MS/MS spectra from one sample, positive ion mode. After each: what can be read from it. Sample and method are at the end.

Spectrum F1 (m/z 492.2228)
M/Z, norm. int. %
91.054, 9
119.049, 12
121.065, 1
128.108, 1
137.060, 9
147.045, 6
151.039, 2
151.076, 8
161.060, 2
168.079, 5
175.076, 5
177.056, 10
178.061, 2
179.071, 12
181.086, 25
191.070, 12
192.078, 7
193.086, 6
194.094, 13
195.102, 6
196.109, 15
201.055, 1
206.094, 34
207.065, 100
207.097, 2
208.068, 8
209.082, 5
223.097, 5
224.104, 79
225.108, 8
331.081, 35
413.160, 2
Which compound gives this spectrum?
C25H34NO9+; most likely C25H30O9 as [M+NH4]+. No structure assigned. Retention time: 213 s.
Possible structures for C25H30O9 [M+NH4]+ (probability): 0.19 COc1cc(C(OC(C)=O)C(C)Oc2c(OC)cc(C=CC=O)cc2OC)cc(OC)c1OC (in silico); 0.81 none of these

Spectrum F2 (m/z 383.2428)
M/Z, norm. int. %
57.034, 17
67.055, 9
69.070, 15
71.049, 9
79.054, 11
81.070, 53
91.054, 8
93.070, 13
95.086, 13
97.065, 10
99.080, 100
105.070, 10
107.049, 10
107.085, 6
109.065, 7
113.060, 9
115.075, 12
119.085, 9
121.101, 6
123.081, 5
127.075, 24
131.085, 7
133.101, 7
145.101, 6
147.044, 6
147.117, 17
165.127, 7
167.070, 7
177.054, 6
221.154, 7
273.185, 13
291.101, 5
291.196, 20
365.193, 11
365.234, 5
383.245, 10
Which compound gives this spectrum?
The ion is best explained as C21H35O6+. Retention time: 214 s.

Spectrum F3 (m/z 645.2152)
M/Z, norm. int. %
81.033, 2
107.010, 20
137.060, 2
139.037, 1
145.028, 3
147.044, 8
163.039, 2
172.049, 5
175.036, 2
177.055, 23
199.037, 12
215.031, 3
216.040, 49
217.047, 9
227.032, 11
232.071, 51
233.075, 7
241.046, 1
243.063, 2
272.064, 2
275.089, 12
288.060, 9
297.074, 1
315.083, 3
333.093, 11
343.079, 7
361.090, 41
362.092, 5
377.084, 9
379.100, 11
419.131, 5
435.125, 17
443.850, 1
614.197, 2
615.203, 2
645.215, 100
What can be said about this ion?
C30H38NaO14+; most likely C30H38O14 as [M+Na]+. No structure assigned. Retention time: 215 s.

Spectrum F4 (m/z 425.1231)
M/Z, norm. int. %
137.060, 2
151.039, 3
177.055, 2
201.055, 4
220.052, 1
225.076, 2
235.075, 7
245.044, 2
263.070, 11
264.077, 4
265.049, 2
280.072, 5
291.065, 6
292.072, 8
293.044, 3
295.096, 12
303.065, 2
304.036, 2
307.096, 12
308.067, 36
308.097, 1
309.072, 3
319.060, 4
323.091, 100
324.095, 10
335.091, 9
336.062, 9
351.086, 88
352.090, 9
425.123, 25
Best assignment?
Composition C23H21O8+; not identified further. Retention time: 216 s.

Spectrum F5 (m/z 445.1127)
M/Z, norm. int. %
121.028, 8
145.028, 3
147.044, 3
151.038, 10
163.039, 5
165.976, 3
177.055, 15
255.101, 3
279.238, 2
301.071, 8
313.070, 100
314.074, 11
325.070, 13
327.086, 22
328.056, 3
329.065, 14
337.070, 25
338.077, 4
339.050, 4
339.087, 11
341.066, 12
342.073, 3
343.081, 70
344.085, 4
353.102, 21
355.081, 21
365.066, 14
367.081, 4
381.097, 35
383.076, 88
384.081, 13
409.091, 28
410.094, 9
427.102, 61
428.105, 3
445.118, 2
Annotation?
Composition C22H21O10+; not identified further. Retention time: 217 s.

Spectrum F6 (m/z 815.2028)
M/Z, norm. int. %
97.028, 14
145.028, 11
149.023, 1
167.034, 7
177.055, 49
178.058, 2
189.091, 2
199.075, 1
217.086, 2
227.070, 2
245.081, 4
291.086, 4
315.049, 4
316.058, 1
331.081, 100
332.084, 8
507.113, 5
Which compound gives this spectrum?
[M+H]+ of C38H38O20; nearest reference COc1cc(-c2cc(=O)c3c(O)cc(OC4OC(C(=O)O)C(O)C(O)C4OC4OC(COC(=O)C=Cc5ccc(O)cc5)C(O)C(O)C4O)cc3o2)cc(OC)c1O, or a close isomer. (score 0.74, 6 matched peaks). Retention time: 217 s.

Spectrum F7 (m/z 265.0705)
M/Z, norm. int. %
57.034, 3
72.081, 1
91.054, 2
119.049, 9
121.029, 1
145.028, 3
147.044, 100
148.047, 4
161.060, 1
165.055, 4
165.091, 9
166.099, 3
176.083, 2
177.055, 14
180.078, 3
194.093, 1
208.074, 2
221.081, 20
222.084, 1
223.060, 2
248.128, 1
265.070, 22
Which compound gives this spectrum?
C13H13O6+; most likely C13H12O6 as [M+H]+. No structure assigned. Retention time: 218 s.

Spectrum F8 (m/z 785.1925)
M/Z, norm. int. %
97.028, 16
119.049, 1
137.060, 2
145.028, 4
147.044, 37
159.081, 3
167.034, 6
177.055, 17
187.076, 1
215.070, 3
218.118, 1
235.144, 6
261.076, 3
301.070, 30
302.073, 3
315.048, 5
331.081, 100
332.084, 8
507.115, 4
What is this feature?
C37H37O19+; most likely C37H36O19 as [M+H]+. No structure assigned. Retention time: 220 s.

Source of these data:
Source given for the study: C57BL/6N
MS platform: Q Exactive
Sample: method: C18 reverse phase, positive mode, Q Exactive; latitude and longitude as deposited: 42.06 N, 87.67 W; extract: methanol-water (1:1); time: post stress; material: rodent bedding
Dataset: ONR Primary - Stool
